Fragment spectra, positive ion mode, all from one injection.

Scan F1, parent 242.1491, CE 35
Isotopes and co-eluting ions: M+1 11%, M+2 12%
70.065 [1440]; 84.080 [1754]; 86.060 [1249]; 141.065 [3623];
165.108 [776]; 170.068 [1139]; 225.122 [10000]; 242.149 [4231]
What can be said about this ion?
C11H20N3O3+; most likely C11H19N3O3 as [M+H]+. No structure assigned. (p = 0.87). Eluted at 9.5 min.
Peak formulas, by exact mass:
  70.065 C4H8N+
  84.080 C5H10N+
  86.060 C4H8NO+
  141.065 C6H9N2O2+
  170.068 C7H10N2O3+•
  225.122 C11H17N2O3+ (NH3 lost)
  242.149 C11H20N3O3+ precursor
Ranked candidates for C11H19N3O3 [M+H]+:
  NCCCCC1NC(=O)C2CC(O)CN2C1=O (in silico): 0.12
  none of these: 0.88

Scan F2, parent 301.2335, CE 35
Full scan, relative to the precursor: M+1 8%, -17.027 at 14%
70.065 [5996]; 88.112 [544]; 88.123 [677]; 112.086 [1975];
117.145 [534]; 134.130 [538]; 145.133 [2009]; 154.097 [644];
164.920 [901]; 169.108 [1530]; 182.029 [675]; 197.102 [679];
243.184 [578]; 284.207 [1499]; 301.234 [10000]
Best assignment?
C13H29N6O2+; most likely C13H28N6O2 as [M+H]+. No structure assigned. Class: Carboxylic acids and derivatives. (p = 0.97). Eluted at 9.5 min.
Peak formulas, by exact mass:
  70.065 C4H8N+
  88.112 C5H14N+
  112.086 C5H10N3+
  145.133 C7H17N2O+
  154.097 C7H12N3O+
  169.108 C7H13N4O+
  284.207 C13H26N5O2+ (NH3 lost)
  301.234 C13H29N6O2+ precursor
Ranked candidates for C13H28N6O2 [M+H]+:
  CC(C)CCNC(=O)CNC(=O)C(N)CCCN=C(N)N (in silico): 0.09
  CCC(C)CNC(=O)CNC(=O)C(N)CCCN=C(N)N (in silico): 0.08
  none of these: 0.83

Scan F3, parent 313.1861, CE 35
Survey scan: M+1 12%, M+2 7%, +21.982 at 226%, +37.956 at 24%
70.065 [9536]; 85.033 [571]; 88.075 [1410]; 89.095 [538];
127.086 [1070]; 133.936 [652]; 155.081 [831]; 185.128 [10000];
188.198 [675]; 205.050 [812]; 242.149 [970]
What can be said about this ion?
C14H25N4O4+; most likely C14H24N4O4 as [M+H]+. No structure assigned. (p = 0.97). Eluted at 9.5 min.
Peak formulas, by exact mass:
  70.065 C4H8N+
  88.075 C4H10NO+
  89.095 C5H13O+
  127.086 C6H11N2O+
  155.081 C7H11N2O2+
  185.128 C9H17N2O2+
  242.149 C11H20N3O3+ (C3H5NO lost)
Ranked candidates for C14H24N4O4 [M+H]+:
  CC(N)C(=O)NCC(=O)N1CCCC1C(=O)N1CCOCC1 (in silico): 0.14
  none of these: 0.86

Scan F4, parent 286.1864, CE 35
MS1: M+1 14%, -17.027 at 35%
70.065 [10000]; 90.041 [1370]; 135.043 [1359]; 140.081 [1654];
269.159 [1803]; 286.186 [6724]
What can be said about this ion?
Ion formula C12H24N5O3+; adduct and structure open. (p = 0.98). Eluted at 9.5 min.
Peak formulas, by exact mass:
  70.065 C4H8N+
  135.043 C8H7O2+
  140.081 C6H10N3O+
  269.159 C12H21N4O3+ (NH3 lost)
  286.186 C12H24N5O3+ precursor

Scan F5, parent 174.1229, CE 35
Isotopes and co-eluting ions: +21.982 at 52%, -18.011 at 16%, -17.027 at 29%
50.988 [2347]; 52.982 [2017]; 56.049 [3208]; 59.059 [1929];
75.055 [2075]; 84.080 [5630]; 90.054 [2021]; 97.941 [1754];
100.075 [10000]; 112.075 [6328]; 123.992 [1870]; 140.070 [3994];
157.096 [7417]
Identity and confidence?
C7H16N3O2+; most likely C7H15N3O2 as [M+H]+. No structure assigned. (p = 0.80). Eluted at 9.5 min.
Peak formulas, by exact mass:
  56.049 C3H6N+
  75.055 C2H7N2O+ (C5H9NO lost)
  84.080 C5H10N+ (C2H6N2O2 lost)
  90.054 C3H8NO2+ (C4H8N2 lost)
  100.075 C5H10NO+ (C2H6N2O lost)
  112.075 C6H10NO+ (CH6N2O lost)
  157.096 C7H13N2O2+ (NH3 lost)

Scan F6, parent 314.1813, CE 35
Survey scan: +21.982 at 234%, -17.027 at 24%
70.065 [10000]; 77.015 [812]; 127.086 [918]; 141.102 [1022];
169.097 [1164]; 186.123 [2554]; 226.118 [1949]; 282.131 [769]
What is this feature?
C13H24N5O4+; most likely C13H23N5O4 as [M+H]+. No structure assigned. Class: Polypeptides. (p = 0.99). Eluted at 9.6 min.
Peak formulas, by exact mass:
  70.065 C4H8N+
  127.086 C6H11N2O+
  141.102 C7H13N2O+
  169.097 C8H13N2O2+
  186.123 C8H16N3O2+
  226.118 C10H16N3O3+ (C3H8N2O lost)
Ranked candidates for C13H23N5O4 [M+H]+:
  CC(N)C(=O)NCC(=O)N1CCCC1C(=O)NC(C)C(N)=O (in silico): 0.08
  CC(NC(=O)C1CCCN1C(=O)C(C)NC(=O)CN)C(N)=O (in silico): 0.07
  none of these: 0.85

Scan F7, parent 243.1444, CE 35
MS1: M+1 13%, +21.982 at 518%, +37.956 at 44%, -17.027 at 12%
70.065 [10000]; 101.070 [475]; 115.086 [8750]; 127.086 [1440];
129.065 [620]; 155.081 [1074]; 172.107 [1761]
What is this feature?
C10H19N4O3+; most likely C10H18N4O3 as [M+H]+. No structure assigned. (p = 1.00). Eluted at 9.6 min.
Peak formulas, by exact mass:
  70.065 C4H8N+
  101.070 C4H9N2O+
  115.086 C5H11N2O+
  127.086 C6H11N2O+
  129.065 C5H9N2O2+
  155.081 C7H11N2O2+ (C3H8N2O lost)
  172.107 C7H14N3O2+ (C3H5NO lost)
Ranked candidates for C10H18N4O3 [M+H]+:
  CC(N)C(=O)NCC(=O)N1CCCC1C(N)=O (in silico): 0.21
  none of these: 0.79

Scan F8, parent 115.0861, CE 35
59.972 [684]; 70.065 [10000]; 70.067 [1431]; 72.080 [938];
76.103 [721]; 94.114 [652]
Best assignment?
Ion formula C5H11N2O+; adduct and structure open. Class: Carboxylic acids and derivatives. Possibly formed in the source. (p = 1.00). Eluted at 9.6 min.
Peak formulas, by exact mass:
  70.065 C4H8N+ (CH3NO lost)
  72.080 C4H10N+ (HNCO lost)

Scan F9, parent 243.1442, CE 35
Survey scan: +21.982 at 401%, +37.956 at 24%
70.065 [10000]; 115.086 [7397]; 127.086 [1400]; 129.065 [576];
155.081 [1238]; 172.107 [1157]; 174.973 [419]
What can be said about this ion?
C10H19N4O3+; most likely C10H18N4O3 as [M+H]+. No structure assigned. (p = 1.00). Eluted at 9.7 min.
Peak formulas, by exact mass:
  70.065 C4H8N+
  115.086 C5H11N2O+
  127.086 C6H11N2O+
  129.065 C5H9N2O2+
  155.081 C7H11N2O2+ (C3H8N2O lost)
  172.107 C7H14N3O2+ (C3H5NO lost)
Ranked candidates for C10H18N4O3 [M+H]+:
  CC(N)C(=O)NCC(=O)N1CCCC1C(N)=O (in silico): 0.21
  none of these: 0.79

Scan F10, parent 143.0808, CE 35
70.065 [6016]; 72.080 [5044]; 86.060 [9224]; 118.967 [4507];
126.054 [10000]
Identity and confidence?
Ion formula C6H11N2O2+; adduct and structure open. (p = 0.99). Eluted at 9.7 min.
Peak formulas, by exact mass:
  70.065 C4H8N+ (C2H3NO2 lost)
  72.080 C4H10N+ (C2HNO2 lost)
  86.060 C4H8NO+ (C2H3NO lost)
  126.054 C6H8NO2+ (NH3 lost)

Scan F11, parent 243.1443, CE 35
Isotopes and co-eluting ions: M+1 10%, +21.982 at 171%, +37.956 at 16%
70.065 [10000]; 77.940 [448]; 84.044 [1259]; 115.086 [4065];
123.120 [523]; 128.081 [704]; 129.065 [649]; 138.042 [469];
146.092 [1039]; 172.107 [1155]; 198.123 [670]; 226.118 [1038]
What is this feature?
Ion formula C10H19N4O3+; adduct and structure open. Class: Carboxylic acids and derivatives. (p = 1.00). Eluted at 9.7 min.
Peak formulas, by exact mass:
  70.065 C4H8N+
  84.044 C4H6NO+
  115.086 C5H11N2O+
  128.081 C5H10N3O+
  129.065 C5H9N2O2+
  146.092 C5H12N3O2+ (C5H7NO lost)
  172.107 C7H14N3O2+ (C3H5NO lost)
  198.123 C9H16N3O2+ (CH3NO lost)
  226.118 C10H16N3O3+ (NH3 lost)

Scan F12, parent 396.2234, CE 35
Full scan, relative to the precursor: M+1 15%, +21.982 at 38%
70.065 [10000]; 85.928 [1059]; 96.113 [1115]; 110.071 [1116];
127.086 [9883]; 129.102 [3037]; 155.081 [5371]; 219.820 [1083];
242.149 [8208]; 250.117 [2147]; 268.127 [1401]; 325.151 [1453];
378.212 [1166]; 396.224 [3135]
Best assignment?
C18H30N5O5+; most likely C18H29N5O5 as [M+H]+. No structure assigned. Class: Carboxylic acids and derivatives. (p = 0.95). Eluted at 9.8 min.
Peak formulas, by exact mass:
  70.065 C4H8N+
  110.071 C5H8N3+
  127.086 C6H11N2O+
  129.102 C6H13N2O+
  155.081 C7H11N2O2+
  242.149 C11H20N3O3+
  250.117 C12H16N3O3+
  268.127 C12H18N3O4+
  378.212 C18H28N5O4+ (H2O lost)
  396.224 C18H30N5O5+ precursor
Ranked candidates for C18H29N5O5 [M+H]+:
  NCC(=O)N1CCCC1C(=O)N1CC(O)CC1C(=O)NCC(=O)N1CCCC1 (in silico): 0.15
  none of these: 0.85

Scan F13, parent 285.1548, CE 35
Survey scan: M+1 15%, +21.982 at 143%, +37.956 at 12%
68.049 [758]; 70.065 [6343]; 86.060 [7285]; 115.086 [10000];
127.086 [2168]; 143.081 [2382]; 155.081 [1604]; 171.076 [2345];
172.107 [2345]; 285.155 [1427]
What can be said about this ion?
C12H21N4O4+; most likely C12H20N4O4 as [M+H]+. No structure assigned. Class: Carboxylic acids and derivatives. (p = 1.00). Eluted at 9.8 min.
Peak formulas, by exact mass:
  68.049 C4H6N+
  70.065 C4H8N+
  86.060 C4H8NO+
  115.086 C5H11N2O+
  127.086 C6H11N2O+
  143.081 C6H11N2O2+
  155.081 C7H11N2O2+
  171.076 C7H11N2O3+
  172.107 C7H14N3O2+
  285.155 C12H21N4O4+ precursor
Ranked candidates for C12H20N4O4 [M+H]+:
  NC(=O)C1CCCN1C(=O)CNC(=O)C1CC(O)CN1 (in silico): 0.21
  none of these: 0.79

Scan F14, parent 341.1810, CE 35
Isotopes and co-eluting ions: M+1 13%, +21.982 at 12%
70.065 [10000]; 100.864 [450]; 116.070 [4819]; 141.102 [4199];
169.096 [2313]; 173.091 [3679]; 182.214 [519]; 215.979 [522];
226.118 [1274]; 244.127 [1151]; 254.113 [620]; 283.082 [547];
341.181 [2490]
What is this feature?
C15H25N4O5+; most likely C15H24N4O5 as [M+H]+. No structure assigned. Class: Polypeptides. (p = 1.00). Eluted at 9.8 min.
Peak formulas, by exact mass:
  70.065 C4H8N+
  116.070 C5H10NO2+
  141.102 C7H13N2O+
  169.096 C8H13N2O2+
  173.091 C7H13N2O3+
  226.118 C10H16N3O3+
  244.127 C10H18N3O4+ (C5H7NO lost)
  254.113 C11H16N3O4+ (C4H9NO lost)
  341.181 C15H25N4O5+ precursor
Ranked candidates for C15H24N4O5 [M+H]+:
  CC(NC(=O)C1CCCN1)C(=O)NCC(=O)N1CCCC1C(=O)O (in silico): 0.23
  none of these: 0.77

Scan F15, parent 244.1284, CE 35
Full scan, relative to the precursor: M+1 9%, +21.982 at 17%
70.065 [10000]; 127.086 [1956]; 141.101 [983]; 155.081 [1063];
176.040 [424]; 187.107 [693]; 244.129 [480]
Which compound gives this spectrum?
C10H18N3O4+; most likely C10H17N3O4 as [M+H]+. No structure assigned. (p = 0.99). Eluted at 9.8 min.
Peak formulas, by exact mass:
  70.065 C4H8N+
  127.086 C6H11N2O+
  141.101 C7H13N2O+
  155.081 C7H11N2O2+ (C3H7NO2 lost)
  187.107 C8H15N2O3+ (C2H3NO lost)
  244.129 C10H18N3O4+ precursor
Ranked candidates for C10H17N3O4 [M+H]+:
  Gly-Pro-Ala, CC(NC(=O)C1CCCN1C(=O)CN)C(=O)O: 0.21
  Pro-Ala-Gly, CC(NC(=O)C1CCCN1)C(=O)NCC(=O)O: 0.05
  none of these: 0.74

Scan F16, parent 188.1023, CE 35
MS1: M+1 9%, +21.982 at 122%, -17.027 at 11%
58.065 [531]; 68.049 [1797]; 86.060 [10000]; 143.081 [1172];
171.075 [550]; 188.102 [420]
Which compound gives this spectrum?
Ion formula C7H14N3O3+; adduct and structure open. (p = 1.00). Eluted at 9.8 min.
Peak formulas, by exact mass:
  58.065 C3H8N+
  68.049 C4H6N+
  86.060 C4H8NO+
  143.081 C6H11N2O2+ (CH3NO lost)
  171.075 C7H11N2O3+ (NH3 lost)
  188.102 C7H14N3O3+ precursor

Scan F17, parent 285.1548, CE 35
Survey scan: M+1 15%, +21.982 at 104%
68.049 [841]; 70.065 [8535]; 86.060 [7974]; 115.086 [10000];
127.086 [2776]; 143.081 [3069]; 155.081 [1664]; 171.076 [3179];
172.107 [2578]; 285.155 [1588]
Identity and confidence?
C12H21N4O4+; most likely C12H20N4O4 as [M+H]+. No structure assigned. (p = 1.00). Eluted at 9.9 min.
Peak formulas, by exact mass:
  68.049 C4H6N+
  70.065 C4H8N+
  86.060 C4H8NO+
  115.086 C5H11N2O+
  127.086 C6H11N2O+
  143.081 C6H11N2O2+
  155.081 C7H11N2O2+
  171.076 C7H11N2O3+
  172.107 C7H14N3O2+
  285.155 C12H21N4O4+ precursor
Ranked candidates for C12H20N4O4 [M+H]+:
  NC(=O)C1CCCN1C(=O)CNC(=O)C1CC(O)CN1 (in silico): 0.21
  none of these: 0.79

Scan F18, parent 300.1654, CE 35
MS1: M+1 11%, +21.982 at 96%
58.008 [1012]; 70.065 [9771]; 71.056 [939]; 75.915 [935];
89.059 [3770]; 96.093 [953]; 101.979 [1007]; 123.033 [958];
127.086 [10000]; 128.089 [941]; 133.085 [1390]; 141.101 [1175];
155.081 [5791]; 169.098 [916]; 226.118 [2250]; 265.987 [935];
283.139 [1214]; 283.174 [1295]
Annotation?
C12H22N5O4+; most likely C12H21N5O4 as [M+H]+. No structure assigned. Class: Polypeptides. (p = 0.96). Eluted at 9.9 min.
Peak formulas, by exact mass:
  70.065 C4H8N+
  89.059 C4H9O2+
  127.086 C6H11N2O+
  133.085 C6H13O3+
  141.101 C7H13N2O+
  155.081 C7H11N2O2+
  226.118 C10H16N3O3+ (C2H6N2O lost)
  283.139 C12H19N4O4+ (NH3 lost)
Ranked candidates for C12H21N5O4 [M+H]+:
  CC(NC(=O)C1CCCN1C(=O)CN)C(=O)NCC(N)=O (in silico): 0.21
  none of these: 0.79

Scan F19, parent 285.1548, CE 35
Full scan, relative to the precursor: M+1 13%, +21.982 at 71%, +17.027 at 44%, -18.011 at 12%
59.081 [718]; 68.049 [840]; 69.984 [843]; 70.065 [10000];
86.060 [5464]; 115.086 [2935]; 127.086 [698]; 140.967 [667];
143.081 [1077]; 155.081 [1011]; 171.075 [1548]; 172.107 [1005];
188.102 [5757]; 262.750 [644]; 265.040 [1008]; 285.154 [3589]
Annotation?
C12H21N4O4+; most likely C12H20N4O4 as [M+H]+. No structure assigned. Class: Carboxylic acids and derivatives. (p = 0.96). Eluted at 9.9 min.
Peak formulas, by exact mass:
  68.049 C4H6N+
  70.065 C4H8N+
  86.060 C4H8NO+
  115.086 C5H11N2O+
  127.086 C6H11N2O+
  143.081 C6H11N2O2+
  155.081 C7H11N2O2+
  171.075 C7H11N2O3+
  172.107 C7H14N3O2+
  188.102 C7H14N3O3+ (C5H7NO lost)
  285.154 C12H21N4O4+ precursor
Ranked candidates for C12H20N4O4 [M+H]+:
  NC(=O)C1CCCN1C(=O)CNC(=O)C1CC(O)CN1 (in silico): 0.21
  none of these: 0.79

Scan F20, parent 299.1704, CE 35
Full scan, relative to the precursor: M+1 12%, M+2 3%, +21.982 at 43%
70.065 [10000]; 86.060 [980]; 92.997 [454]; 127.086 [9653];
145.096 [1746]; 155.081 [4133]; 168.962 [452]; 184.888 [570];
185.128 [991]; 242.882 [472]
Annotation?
C13H23N4O4+; most likely C13H22N4O4 as [M+H]+. No structure assigned. (p = 0.97). Eluted at 9.9 min.
Peak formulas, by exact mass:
  70.065 C4H8N+
  86.060 C4H8NO+
  127.086 C6H11N2O+
  145.096 C6H13N2O2+
  155.081 C7H11N2O2+
  185.128 C9H17N2O2+

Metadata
Organism or sample type: Homo sapiens
Mass spectrometer: Obitrap ID-X Tribrid
Time: 2-10 days (fresh, pre-placement)
Method: HILIC, positive ESI, metabolomics
Decomposition stage: Fresh
Material: tibial bone
Clinical group: deceased body donor
Project: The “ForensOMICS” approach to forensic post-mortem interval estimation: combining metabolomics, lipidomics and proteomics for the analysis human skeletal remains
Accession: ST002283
